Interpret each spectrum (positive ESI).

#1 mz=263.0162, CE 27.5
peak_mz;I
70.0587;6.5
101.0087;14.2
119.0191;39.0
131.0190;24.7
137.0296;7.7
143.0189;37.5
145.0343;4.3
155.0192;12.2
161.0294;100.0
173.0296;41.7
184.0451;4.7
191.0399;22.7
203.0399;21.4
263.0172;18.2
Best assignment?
No confident match or formula.

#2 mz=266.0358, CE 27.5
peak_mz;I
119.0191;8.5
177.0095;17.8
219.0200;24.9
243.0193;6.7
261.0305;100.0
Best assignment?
Unassigned.

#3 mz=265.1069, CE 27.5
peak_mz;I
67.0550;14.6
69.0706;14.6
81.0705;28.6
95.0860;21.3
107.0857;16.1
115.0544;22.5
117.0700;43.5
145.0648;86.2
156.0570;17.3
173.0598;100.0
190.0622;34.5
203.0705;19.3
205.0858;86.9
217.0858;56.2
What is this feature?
The ion is C14H17O5+.
Peaks: 67.0550 = C5H7+; 69.0706 = C5H9+; 81.0705 = C6H9+; 95.0860 = C7H11+; 107.0857 = C8H11+; 115.0544 = C9H7+; 117.0700 = C9H9+; 145.0648 = C10H9O+; 156.0570 = C11H8O+•; 173.0598 = C11H9O2+; 190.0622 = C11H10O3+•; 203.0705 = C12H11O3+; 205.0858 = C12H13O3+; 217.0858 = C13H13O3+

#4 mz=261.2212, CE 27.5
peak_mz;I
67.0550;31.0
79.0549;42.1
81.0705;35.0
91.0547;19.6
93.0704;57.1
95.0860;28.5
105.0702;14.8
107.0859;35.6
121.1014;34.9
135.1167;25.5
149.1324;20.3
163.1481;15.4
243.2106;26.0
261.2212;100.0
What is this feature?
The ion is C18H29O+.
Peaks: 67.0550 = C5H7+; 79.0549 = C6H7+; 81.0705 = C6H9+; 91.0547 = C7H7+; 93.0704 = C7H9+; 95.0860 = C7H11+; 105.0702 = C8H9+; 107.0859 = C8H11+; 121.1014 = C9H13+; 135.1167 = C10H15+; 149.1324 = C11H17+; 163.1481 = C12H19+; 243.2106 = C18H27+; 261.2212 = precursor

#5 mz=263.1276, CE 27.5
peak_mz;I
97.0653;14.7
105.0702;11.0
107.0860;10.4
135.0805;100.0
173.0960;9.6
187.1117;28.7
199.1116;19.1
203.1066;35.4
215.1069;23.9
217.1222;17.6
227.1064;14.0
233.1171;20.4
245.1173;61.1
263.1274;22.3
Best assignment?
The ion is C15H19O4+.
Peaks: 97.0653 = C6H9O+; 105.0702 = C8H9+; 107.0860 = C8H11+; 135.0805 = C9H11O+; 173.0960 = C12H13O+; 187.1117 = C13H15O+; 199.1116 = C14H15O+; 203.1066 = C13H15O2+; 215.1069 = C14H15O2+; 217.1222 = C14H17O2+; 227.1064 = C15H15O2+; 233.1171 = C14H17O3+; 245.1173 = C15H17O3+; 263.1274 = precursor

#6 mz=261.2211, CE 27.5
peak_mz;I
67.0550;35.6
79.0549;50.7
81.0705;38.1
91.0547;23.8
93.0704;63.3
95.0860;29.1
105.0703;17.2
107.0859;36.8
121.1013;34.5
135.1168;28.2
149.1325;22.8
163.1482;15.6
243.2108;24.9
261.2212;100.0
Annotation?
The ion is C18H29O+.
Peaks: 67.0550 = C5H7+; 79.0549 = C6H7+; 81.0705 = C6H9+; 91.0547 = C7H7+; 93.0704 = C7H9+; 95.0860 = C7H11+; 105.0703 = C8H9+; 107.0859 = C8H11+; 121.1013 = C9H13+; 135.1168 = C10H15+; 149.1325 = C11H17+; 163.1482 = C12H19+; 243.2108 = C18H27+; 261.2212 = precursor

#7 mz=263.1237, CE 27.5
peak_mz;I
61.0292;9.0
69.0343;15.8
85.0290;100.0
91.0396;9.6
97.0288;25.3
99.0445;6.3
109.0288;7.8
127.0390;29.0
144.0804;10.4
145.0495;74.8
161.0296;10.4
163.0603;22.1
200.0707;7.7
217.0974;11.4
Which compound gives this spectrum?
Likely formula C10H15NO6 ([M+NH4]+, ion C10H19N2O6+).
Peaks: 61.0292 = C2H5O2+; 69.0343 = C4H5O+; 85.0290 = C4H5O2+; 91.0396 = C3H7O3+; 97.0288 = C5H5O2+; 99.0445 = C5H7O2+; 109.0288 = C6H5O2+; 127.0390 = C6H7O3+; 145.0495 = C6H9O4+; 163.0603 = C6H11O5+
Candidates for C10H15NO6 [M+NH4]+, with the chance of each: 0.43 CC=C(C#N)OC1OC(CO)C(O)C(O)C1O; 0.17 Alliarinoside, N#CC=CCOC1OC(CO)C(O)C(O)C1O; 0.12 C=C(C#N)COC1OC(CO)C(O)C(O)C1O; 0.28 none of these

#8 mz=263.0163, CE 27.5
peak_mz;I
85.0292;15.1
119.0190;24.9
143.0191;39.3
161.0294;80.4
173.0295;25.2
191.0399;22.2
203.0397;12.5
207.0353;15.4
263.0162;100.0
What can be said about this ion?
Not annotated.

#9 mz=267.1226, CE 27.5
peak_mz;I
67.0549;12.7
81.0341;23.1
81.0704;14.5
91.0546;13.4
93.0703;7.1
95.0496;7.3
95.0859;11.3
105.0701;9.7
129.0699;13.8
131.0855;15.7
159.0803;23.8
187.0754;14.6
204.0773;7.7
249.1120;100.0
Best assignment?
Likely formula C14H18O5 ([M+H]+, ion C14H19O5+).
Peaks: 67.0549 = C5H7+; 81.0341 = C5H5O+; 81.0704 = C6H9+; 91.0546 = C7H7+; 93.0703 = C7H9+; 95.0496 = C6H7O+; 95.0859 = C7H11+; 105.0701 = C8H9+; 129.0699 = C10H9+; 131.0855 = C10H11+; 159.0803 = C11H11O+; 187.0754 = C12H11O2+; 249.1120 = C14H17O4+
Candidates for C14H18O5 [M+H]+, with the chance of each: 0.09 Cc1c2c(cc(CO)c1C(O)CO)C(O)C(C)C2=O; 0.03 Lachnumlactone A, CC1C=C(CC(O)C23CC2C(C)(C)OC3=O)C(=O)O1; 0.88 none of these

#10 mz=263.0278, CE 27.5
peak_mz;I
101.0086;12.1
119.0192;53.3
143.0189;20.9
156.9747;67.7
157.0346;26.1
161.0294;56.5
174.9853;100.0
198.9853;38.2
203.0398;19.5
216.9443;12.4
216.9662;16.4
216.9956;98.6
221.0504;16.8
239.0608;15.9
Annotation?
Not annotated.

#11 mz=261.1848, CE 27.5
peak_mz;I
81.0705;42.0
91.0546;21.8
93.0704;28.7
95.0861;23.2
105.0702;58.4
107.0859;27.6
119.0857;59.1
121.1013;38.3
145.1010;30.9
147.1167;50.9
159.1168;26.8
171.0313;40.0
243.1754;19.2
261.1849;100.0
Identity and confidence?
The ion is C17H25O2+.
Peaks: 81.0705 = C6H9+; 91.0546 = C7H7+; 93.0704 = C7H9+; 95.0861 = C7H11+; 105.0702 = C8H9+; 107.0859 = C8H11+; 119.0857 = C9H11+; 121.1013 = C9H13+; 145.1010 = C11H13+; 147.1167 = C11H15+; 159.1168 = C12H15+; 243.1754 = C17H23O+; 261.1849 = precursor

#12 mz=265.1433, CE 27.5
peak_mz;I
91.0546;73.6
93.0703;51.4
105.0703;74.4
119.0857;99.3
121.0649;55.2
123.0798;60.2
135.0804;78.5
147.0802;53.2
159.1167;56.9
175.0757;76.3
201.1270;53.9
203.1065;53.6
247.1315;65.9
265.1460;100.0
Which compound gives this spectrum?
Unknown.

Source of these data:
Organism listed for the study: Vernicia fordii
Acquired on: Q Exactive
Data set: Reference metabolome of Vernicia fordii, several tissues, redundant spectra removed
